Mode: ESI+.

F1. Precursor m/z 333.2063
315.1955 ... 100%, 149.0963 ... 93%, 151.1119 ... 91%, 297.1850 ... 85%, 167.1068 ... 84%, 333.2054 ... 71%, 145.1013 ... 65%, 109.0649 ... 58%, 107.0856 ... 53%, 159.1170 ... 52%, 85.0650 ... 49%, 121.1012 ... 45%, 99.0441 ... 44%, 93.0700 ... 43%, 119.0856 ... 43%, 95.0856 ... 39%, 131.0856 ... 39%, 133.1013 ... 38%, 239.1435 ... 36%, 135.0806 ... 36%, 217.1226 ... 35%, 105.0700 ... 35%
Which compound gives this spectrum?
The ion is C20H29O4+. Eluted at 9.2 min.
Peaks:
- 85.0650: C5H9O+
- 93.0700: C7H9+
- 95.0856: C7H11+
- 99.0441: C5H7O2+
- 105.0700: C8H9+
- 107.0856: C8H11+
- 109.0649: C7H9O+
- 119.0856: C9H11+
- 131.0856: C10H11+
- 151.1119: C10H15O+
- 159.1170: C12H15+
- 167.1068: C10H15O2+
- 217.1226: C14H17O2+
- 239.1435: C17H19O+
- 297.1850: C20H25O2+
- 315.1955: C20H27O3+
- 333.2054: C20H29O4+ precursor

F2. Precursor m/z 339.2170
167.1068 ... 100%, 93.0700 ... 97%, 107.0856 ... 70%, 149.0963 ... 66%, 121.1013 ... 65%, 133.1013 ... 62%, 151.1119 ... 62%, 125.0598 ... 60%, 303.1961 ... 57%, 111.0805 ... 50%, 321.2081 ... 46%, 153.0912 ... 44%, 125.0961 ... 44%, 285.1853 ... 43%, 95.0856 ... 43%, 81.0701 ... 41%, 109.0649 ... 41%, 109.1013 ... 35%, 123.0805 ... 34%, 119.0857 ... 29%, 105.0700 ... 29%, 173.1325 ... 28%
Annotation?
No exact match. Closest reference: FA 18:2;O3 ([M+H-H2O]+ 311.2217), shifted by +27.9949 (+CO). That gives C19H31O5+. The link is tentative. Eluted at 9.2 min.
Peaks:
- 81.0701: C6H9+
- 93.0700: C7H9+
- 95.0856: C7H11+
- 105.0700: C8H9+
- 107.0856: C8H11+
- 109.0649: C7H9O+
- 109.1013: C8H13+
- 111.0805: C7H11O+
- 119.0857: C9H11+
- 125.0598: C7H9O2+
- 125.0961: C8H13O+
- 151.1119: C10H15O+
- 153.0912: C9H13O2+
- 173.1325: C13H17+
- 285.1853: C19H25O2+
- 303.1961: C19H27O3+

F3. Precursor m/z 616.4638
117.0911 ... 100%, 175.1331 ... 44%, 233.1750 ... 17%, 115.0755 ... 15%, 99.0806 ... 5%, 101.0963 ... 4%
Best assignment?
PPG (10), CC(O)COC(C)COC(C)COC(C)COC(C)COC(C)COC(C)COC(C)COC(C)COC(C)CO or a close isomer (C30H62O11, [M+NH4]+). Eluted at 9.2 min.
Peaks:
- 99.0806: C6H11O+
- 101.0963: C6H13O+
- 115.0755: C6H11O2+
- 117.0911: C6H13O2+
- 175.1331: C9H19O3+
- 233.1750: C12H25O4+
Structure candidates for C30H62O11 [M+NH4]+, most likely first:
- PPG (10), CC(O)COC(C)COC(C)COC(C)COC(C)COC(C)COC(C)COC(C)COC(C)COC(C)CO, p=0.48
- CC(O)COC(C)COC(C)COC(C)COC(C)COCC(C)OCC(C)OCC(C)OCC(C)OCC(C)O, p=0.10
- other, p=0.42

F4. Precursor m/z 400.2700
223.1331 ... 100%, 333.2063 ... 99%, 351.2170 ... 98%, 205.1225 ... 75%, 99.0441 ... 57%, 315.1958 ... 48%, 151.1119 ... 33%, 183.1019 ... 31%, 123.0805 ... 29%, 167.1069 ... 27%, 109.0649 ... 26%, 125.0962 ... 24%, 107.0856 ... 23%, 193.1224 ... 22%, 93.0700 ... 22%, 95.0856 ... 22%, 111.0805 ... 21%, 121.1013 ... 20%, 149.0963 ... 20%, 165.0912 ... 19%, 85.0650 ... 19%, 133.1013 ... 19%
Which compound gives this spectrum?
Likely formula C21H34O6 ([M+NH4]+, ion C21H38NO6+). Eluted at 9.2 min.
Peaks:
- 85.0650: C5H9O+
- 93.0700: C7H9+
- 95.0856: C7H11+
- 99.0441: C5H7O2+
- 107.0856: C8H11+
- 109.0649: C7H9O+
- 111.0805: C7H11O+
- 125.0962: C8H13O+
- 151.1119: C10H15O+
- 165.0912: C10H13O2+
- 167.1069: C10H15O2+
- 183.1019: C10H15O3+
- 193.1224: C12H17O2+
- 205.1225: C13H17O2+
- 223.1331: C13H19O3+
- 315.1958: C20H27O3+
- 333.2063: C20H29O4+
- 351.2170: C20H31O5+

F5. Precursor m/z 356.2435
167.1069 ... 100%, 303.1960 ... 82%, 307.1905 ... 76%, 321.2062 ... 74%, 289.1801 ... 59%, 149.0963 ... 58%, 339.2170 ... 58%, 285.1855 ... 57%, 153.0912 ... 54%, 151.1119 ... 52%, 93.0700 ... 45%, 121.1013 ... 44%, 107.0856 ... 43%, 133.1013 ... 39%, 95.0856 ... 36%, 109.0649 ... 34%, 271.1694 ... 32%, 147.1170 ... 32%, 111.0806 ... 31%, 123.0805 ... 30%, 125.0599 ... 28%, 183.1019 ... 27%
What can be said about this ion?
Likely formula C19H30O5 ([M+NH4]+, ion C19H34NO5+). Eluted at 9.2 min.
Peaks:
- 93.0700: C7H9+
- 95.0856: C7H11+
- 107.0856: C8H11+
- 109.0649: C7H9O+
- 111.0806: C7H11O+
- 125.0599: C7H9O2+
- 147.1170: C11H15+
- 151.1119: C10H15O+
- 153.0912: C9H13O2+
- 167.1069: C10H15O2+
- 183.1019: C10H15O3+
- 271.1694: C18H23O2+
- 285.1855: C19H25O2+
- 289.1801: C18H25O3+
- 303.1960: C19H27O3+
- 307.1905: C18H27O4+
- 321.2062: C19H29O4+
- 339.2170: C19H31O5+

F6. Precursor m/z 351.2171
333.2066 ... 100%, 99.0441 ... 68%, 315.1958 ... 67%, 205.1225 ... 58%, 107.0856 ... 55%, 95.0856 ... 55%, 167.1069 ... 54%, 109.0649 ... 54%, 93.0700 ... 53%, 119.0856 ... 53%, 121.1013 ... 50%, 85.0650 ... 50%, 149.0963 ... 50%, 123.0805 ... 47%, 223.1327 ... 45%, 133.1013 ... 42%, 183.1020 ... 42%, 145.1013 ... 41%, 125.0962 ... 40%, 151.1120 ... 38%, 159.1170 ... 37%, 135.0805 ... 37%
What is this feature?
The ion is C20H31O5+. Eluted at 9.2 min.
Peaks:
- 85.0650: C5H9O+
- 93.0700: C7H9+
- 95.0856: C7H11+
- 99.0441: C5H7O2+
- 107.0856: C8H11+
- 109.0649: C7H9O+
- 119.0856: C9H11+
- 125.0962: C8H13O+
- 151.1120: C10H15O+
- 159.1170: C12H15+
- 167.1069: C10H15O2+
- 183.1020: C10H15O3+
- 205.1225: C13H17O2+
- 223.1327: C13H19O3+
- 315.1958: C20H27O3+
- 333.2066: C20H29O4+

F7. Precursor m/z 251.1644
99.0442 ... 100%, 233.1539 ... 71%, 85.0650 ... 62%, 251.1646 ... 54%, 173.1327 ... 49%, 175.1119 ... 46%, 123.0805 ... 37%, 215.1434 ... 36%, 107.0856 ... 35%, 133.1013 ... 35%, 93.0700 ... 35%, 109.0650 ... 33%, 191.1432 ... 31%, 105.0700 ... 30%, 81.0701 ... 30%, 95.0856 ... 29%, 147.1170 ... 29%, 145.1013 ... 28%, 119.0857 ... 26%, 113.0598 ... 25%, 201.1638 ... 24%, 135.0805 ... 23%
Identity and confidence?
The ion is C15H23O3+. Eluted at 9.2 min.
Peaks:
- 81.0701: C6H9+
- 85.0650: C5H9O+
- 93.0700: C7H9+
- 95.0856: C7H11+
- 99.0442: C5H7O2+
- 105.0700: C8H9+
- 107.0856: C8H11+
- 109.0650: C7H9O+
- 113.0598: C6H9O2+
- 119.0857: C9H11+
- 147.1170: C11H15+
- 173.1327: C13H17+
- 175.1119: C12H15O+
- 191.1432: C13H19O+
- 215.1434: C15H19O+
- 233.1539: C15H21O2+
- 251.1646: C15H23O3+ precursor

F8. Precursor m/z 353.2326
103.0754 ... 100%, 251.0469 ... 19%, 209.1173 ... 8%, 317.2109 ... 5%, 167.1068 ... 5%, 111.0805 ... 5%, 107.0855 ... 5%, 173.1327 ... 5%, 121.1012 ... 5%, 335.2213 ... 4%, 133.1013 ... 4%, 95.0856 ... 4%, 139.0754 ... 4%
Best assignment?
The ion is C20H33O5+. This ion alone may not settle the call. Eluted at 9.2 min.
Peaks:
- 95.0856: C7H11+
- 103.0754: C5H11O2+
- 107.0855: C8H11+
- 111.0805: C7H11O+
- 139.0754: C8H11O2+
- 167.1068: C10H15O2+
- 173.1327: C13H17+
- 209.1173: C12H17O3+
- 317.2109: C20H29O3+
- 335.2213: C20H31O4+

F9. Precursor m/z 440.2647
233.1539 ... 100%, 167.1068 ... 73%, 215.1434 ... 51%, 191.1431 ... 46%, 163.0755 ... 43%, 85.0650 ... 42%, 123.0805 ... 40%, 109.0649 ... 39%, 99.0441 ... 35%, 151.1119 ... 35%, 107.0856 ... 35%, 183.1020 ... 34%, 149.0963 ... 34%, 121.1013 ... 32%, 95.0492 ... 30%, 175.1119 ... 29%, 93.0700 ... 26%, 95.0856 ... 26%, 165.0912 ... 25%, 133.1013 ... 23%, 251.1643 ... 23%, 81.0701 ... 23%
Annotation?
The ion is C23H38NO7+. Eluted at 9.3 min.
Peaks:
- 81.0701: C6H9+
- 85.0650: C5H9O+
- 93.0700: C7H9+
- 95.0492: C6H7O+
- 95.0856: C7H11+
- 99.0441: C5H7O2+
- 107.0856: C8H11+
- 109.0649: C7H9O+
- 151.1119: C10H15O+
- 163.0755: C10H11O2+
- 165.0912: C10H13O2+
- 167.1068: C10H15O2+
- 175.1119: C12H15O+
- 183.1020: C10H15O3+
- 191.1431: C13H19O+
- 215.1434: C15H19O+
- 233.1539: C15H21O2+
- 251.1643: C15H23O3+

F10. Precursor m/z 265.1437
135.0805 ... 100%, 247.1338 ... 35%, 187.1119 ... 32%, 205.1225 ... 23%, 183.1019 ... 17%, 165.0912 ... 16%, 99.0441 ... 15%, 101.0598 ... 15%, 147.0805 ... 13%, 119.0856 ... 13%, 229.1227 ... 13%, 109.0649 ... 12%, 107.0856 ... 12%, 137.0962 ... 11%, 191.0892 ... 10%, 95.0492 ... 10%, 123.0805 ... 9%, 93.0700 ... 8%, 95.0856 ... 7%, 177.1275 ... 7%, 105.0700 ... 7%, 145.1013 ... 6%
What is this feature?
The ion is C15H21O4+. Eluted at 9.3 min.
Peaks:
- 93.0700: C7H9+
- 95.0492: C6H7O+
- 95.0856: C7H11+
- 99.0441: C5H7O2+
- 101.0598: C5H9O2+
- 105.0700: C8H9+
- 107.0856: C8H11+
- 109.0649: C7H9O+
- 119.0856: C9H11+
- 137.0962: C9H13O+
- 147.0805: C10H11O+
- 165.0912: C10H13O2+
- 177.1275: C12H17O+
- 183.1019: C10H15O3+
- 187.1119: C13H15O+
- 205.1225: C13H17O2+
- 229.1227: C15H17O2+
- 247.1338: C15H19O3+

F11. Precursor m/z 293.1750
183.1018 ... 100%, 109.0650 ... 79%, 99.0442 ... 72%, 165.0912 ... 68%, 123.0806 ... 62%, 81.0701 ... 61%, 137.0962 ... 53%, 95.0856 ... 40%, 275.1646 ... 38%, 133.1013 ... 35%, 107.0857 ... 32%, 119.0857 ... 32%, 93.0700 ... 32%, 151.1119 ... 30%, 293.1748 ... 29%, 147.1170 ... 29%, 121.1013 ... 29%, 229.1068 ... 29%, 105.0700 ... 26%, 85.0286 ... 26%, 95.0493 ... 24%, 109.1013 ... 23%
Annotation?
The ion is C17H25O4+. Eluted at 9.3 min.
Peaks:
- 81.0701: C6H9+
- 85.0286: C4H5O2+
- 93.0700: C7H9+
- 95.0493: C6H7O+
- 95.0856: C7H11+
- 99.0442: C5H7O2+
- 105.0700: C8H9+
- 107.0857: C8H11+
- 109.0650: C7H9O+
- 109.1013: C8H13+
- 119.0857: C9H11+
- 137.0962: C9H13O+
- 147.1170: C11H15+
- 151.1119: C10H15O+
- 165.0912: C10H13O2+
- 183.1018: C10H15O3+
- 275.1646: C17H23O3+
- 293.1748: C17H25O4+ precursor

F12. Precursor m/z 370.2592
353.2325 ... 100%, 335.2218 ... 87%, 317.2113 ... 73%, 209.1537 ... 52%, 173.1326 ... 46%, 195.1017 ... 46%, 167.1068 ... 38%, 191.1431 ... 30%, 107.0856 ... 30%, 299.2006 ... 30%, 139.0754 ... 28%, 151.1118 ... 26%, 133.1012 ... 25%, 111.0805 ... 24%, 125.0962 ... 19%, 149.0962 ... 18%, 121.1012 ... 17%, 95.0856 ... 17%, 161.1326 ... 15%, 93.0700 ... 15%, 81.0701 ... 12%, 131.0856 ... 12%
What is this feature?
Likely formula C20H32O5 ([M+NH4]+, ion C20H36NO5+). Eluted at 9.3 min.
Peaks:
- 81.0701: C6H9+
- 93.0700: C7H9+
- 95.0856: C7H11+
- 107.0856: C8H11+
- 111.0805: C7H11O+
- 125.0962: C8H13O+
- 131.0856: C10H11+
- 139.0754: C8H11O2+
- 151.1118: C10H15O+
- 161.1326: C12H17+
- 167.1068: C10H15O2+
- 173.1326: C13H17+
- 191.1431: C13H19O+
- 195.1017: C11H15O3+
- 209.1537: C13H21O2+
- 299.2006: C20H27O2+
- 317.2113: C20H29O3+
- 335.2218: C20H31O4+
- 353.2325: C20H33O5+

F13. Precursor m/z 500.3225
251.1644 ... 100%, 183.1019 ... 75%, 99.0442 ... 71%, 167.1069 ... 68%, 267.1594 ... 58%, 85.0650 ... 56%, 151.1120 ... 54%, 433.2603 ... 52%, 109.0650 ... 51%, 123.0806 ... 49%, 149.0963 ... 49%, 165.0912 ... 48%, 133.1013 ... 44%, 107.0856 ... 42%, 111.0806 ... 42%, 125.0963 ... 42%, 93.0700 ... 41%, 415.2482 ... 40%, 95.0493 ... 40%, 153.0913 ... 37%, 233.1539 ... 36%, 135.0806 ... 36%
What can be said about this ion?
Likely formula C26H42O8 ([M+NH4]+, ion C26H46NO8+). Eluted at 9.3 min.
Peaks:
- 85.0650: C5H9O+
- 93.0700: C7H9+
- 95.0493: C6H7O+
- 99.0442: C5H7O2+
- 107.0856: C8H11+
- 109.0650: C7H9O+
- 111.0806: C7H11O+
- 125.0963: C8H13O+
- 151.1120: C10H15O+
- 153.0913: C9H13O2+
- 165.0912: C10H13O2+
- 167.1069: C10H15O2+
- 183.1019: C10H15O3+
- 233.1539: C15H21O2+
- 251.1644: C15H23O3+
- 267.1594: C15H23O4+
- 415.2482: C25H35O5+

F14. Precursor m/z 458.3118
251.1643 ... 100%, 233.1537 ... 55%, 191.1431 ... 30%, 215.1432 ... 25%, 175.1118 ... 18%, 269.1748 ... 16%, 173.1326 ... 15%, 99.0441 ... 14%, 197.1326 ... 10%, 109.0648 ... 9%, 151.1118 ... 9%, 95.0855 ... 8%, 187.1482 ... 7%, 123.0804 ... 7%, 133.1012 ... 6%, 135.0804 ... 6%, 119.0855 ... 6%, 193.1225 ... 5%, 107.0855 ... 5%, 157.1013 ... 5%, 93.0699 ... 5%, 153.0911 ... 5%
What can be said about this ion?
Likely formula C24H40O7 ([M+NH4]+, ion C24H44NO7+). Eluted at 9.3 min.
Peaks:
- 93.0699: C7H9+
- 95.0855: C7H11+
- 99.0441: C5H7O2+
- 107.0855: C8H11+
- 109.0648: C7H9O+
- 119.0855: C9H11+
- 151.1118: C10H15O+
- 153.0911: C9H13O2+
- 157.1013: C12H13+
- 173.1326: C13H17+
- 175.1118: C12H15O+
- 187.1482: C14H19+
- 191.1431: C13H19O+
- 193.1225: C12H17O2+
- 197.1326: C15H17+
- 215.1432: C15H19O+
- 233.1537: C15H21O2+
- 251.1643: C15H23O3+
- 269.1748: C15H25O4+

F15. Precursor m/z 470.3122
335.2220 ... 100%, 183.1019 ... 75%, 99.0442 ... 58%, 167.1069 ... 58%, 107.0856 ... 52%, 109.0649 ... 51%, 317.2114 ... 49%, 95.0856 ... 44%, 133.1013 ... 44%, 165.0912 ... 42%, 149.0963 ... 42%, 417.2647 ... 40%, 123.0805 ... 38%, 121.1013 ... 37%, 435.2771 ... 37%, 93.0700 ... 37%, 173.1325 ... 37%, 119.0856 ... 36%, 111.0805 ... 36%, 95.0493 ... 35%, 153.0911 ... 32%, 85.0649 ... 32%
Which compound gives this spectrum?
Likely formula C25H40O7 ([M+NH4]+, ion C25H44NO7+). Eluted at 9.3 min.
Peaks:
- 85.0649: C5H9O+
- 93.0700: C7H9+
- 95.0493: C6H7O+
- 95.0856: C7H11+
- 99.0442: C5H7O2+
- 107.0856: C8H11+
- 109.0649: C7H9O+
- 111.0805: C7H11O+
- 119.0856: C9H11+
- 153.0911: C9H13O2+
- 165.0912: C10H13O2+
- 167.1069: C10H15O2+
- 173.1325: C13H17+
- 183.1019: C10H15O3+
- 335.2220: C20H31O4+
- 417.2647: C25H37O5+

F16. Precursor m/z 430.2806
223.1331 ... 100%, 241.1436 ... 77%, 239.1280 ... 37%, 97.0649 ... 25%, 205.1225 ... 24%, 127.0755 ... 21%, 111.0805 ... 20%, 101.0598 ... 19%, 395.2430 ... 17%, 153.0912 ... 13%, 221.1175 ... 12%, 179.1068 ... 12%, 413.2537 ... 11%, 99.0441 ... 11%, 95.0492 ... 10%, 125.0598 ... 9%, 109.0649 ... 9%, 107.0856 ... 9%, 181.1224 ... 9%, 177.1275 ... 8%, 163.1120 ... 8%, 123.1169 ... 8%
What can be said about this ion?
Likely formula C22H36O7 ([M+NH4]+, ion C22H40NO7+). Eluted at 9.3 min.
Peaks:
- 95.0492: C6H7O+
- 97.0649: C6H9O+
- 99.0441: C5H7O2+
- 101.0598: C5H9O2+
- 107.0856: C8H11+
- 109.0649: C7H9O+
- 111.0805: C7H11O+
- 123.1169: C9H15+
- 125.0598: C7H9O2+
- 127.0755: C7H11O2+
- 153.0912: C9H13O2+
- 163.1120: C11H15O+
- 177.1275: C12H17O+
- 179.1068: C11H15O2+
- 181.1224: C11H17O2+
- 205.1225: C13H17O2+
- 221.1175: C13H17O3+
- 223.1331: C13H19O3+
- 239.1280: C13H19O4+
- 241.1436: C13H21O4+
- 395.2430: C22H35O6+
- 413.2537: C22H37O7+

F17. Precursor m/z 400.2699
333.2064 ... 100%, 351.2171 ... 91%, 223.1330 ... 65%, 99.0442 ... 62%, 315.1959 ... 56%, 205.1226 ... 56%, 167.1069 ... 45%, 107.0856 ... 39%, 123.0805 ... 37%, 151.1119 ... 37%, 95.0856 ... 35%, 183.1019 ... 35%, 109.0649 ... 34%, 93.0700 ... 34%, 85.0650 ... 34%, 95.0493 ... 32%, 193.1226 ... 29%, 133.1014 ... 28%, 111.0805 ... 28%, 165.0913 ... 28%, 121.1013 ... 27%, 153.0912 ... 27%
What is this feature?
Likely formula C21H34O6 ([M+NH4]+, ion C21H38NO6+). Eluted at 9.3 min.
Peaks:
- 85.0650: C5H9O+
- 93.0700: C7H9+
- 95.0493: C6H7O+
- 95.0856: C7H11+
- 99.0442: C5H7O2+
- 107.0856: C8H11+
- 109.0649: C7H9O+
- 111.0805: C7H11O+
- 151.1119: C10H15O+
- 153.0912: C9H13O2+
- 165.0913: C10H13O2+
- 167.1069: C10H15O2+
- 183.1019: C10H15O3+
- 193.1226: C12H17O2+
- 205.1226: C13H17O2+
- 223.1330: C13H19O3+
- 315.1959: C20H27O3+
- 333.2064: C20H29O4+
- 351.2171: C20H31O5+

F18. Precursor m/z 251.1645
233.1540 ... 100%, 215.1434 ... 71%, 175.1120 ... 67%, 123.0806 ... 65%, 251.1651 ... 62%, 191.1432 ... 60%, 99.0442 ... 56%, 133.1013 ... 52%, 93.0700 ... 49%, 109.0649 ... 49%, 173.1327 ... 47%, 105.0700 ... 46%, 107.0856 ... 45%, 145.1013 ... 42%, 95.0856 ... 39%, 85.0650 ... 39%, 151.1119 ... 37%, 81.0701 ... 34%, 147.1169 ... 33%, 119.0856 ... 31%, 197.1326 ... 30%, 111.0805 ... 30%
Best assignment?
The ion is C15H23O3+. Eluted at 9.3 min.
Peaks:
- 81.0701: C6H9+
- 85.0650: C5H9O+
- 93.0700: C7H9+
- 95.0856: C7H11+
- 99.0442: C5H7O2+
- 105.0700: C8H9+
- 107.0856: C8H11+
- 109.0649: C7H9O+
- 111.0805: C7H11O+
- 119.0856: C9H11+
- 147.1169: C11H15+
- 151.1119: C10H15O+
- 173.1327: C13H17+
- 175.1120: C12H15O+
- 191.1432: C13H19O+
- 197.1326: C15H17+
- 215.1434: C15H19O+
- 233.1540: C15H21O2+
- 251.1651: C15H23O3+ precursor

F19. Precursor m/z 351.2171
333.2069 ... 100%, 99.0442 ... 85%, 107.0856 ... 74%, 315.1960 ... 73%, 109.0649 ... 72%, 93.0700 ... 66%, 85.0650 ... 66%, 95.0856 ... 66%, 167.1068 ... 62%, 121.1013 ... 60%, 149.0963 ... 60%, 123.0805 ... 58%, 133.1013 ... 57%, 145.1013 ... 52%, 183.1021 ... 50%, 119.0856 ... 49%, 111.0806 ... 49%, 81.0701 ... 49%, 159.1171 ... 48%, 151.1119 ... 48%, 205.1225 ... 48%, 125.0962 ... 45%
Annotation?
The ion is C20H31O5+. Eluted at 9.3 min.
Peaks:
- 81.0701: C6H9+
- 85.0650: C5H9O+
- 93.0700: C7H9+
- 95.0856: C7H11+
- 99.0442: C5H7O2+
- 107.0856: C8H11+
- 109.0649: C7H9O+
- 111.0806: C7H11O+
- 119.0856: C9H11+
- 125.0962: C8H13O+
- 151.1119: C10H15O+
- 159.1171: C12H15+
- 167.1068: C10H15O2+
- 183.1021: C10H15O3+
- 205.1225: C13H17O2+
- 315.1960: C20H27O3+
- 333.2069: C20H29O4+

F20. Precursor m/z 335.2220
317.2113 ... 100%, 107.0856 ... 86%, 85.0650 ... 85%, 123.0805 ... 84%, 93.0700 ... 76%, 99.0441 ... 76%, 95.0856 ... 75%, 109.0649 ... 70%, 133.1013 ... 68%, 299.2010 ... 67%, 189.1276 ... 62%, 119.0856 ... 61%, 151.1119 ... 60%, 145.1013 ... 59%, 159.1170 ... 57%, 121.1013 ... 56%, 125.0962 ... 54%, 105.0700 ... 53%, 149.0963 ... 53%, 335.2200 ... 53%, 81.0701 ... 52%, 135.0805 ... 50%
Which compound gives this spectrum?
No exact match. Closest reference: FA 18:2;O3 ([M+H-2H2O]+ 293.2111), shifted by +42.0106 (+C2H2O). Ion formula C20H31O4+. The link is tentative. Co-elutes with F15, which gives this ion as a fragment: possibly formed in the source. Eluted at 9.4 min.
Peaks:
- 81.0701: C6H9+
- 93.0700: C7H9+
- 95.0856: C7H11+
- 105.0700: C8H9+
- 107.0856: C8H11+
- 109.0649: C7H9O+
- 119.0856: C9H11+
- 125.0962: C8H13O+
- 151.1119: C10H15O+
- 159.1170: C12H15+
- 189.1276: C13H17O+
- 299.2010: C20H27O2+
- 317.2113: C20H29O3+
- 335.2200: C20H31O4+ precursor

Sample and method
Source given for the study: environmental samples
Mass spectrometer: Q Exactive
Study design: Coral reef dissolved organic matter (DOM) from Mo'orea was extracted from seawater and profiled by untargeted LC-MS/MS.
Setting: coral reef, Mo'orea
Method: Q Exactive LC-MS/MS, PPL extract
Material: seawater DOM (PPL extract)
Title: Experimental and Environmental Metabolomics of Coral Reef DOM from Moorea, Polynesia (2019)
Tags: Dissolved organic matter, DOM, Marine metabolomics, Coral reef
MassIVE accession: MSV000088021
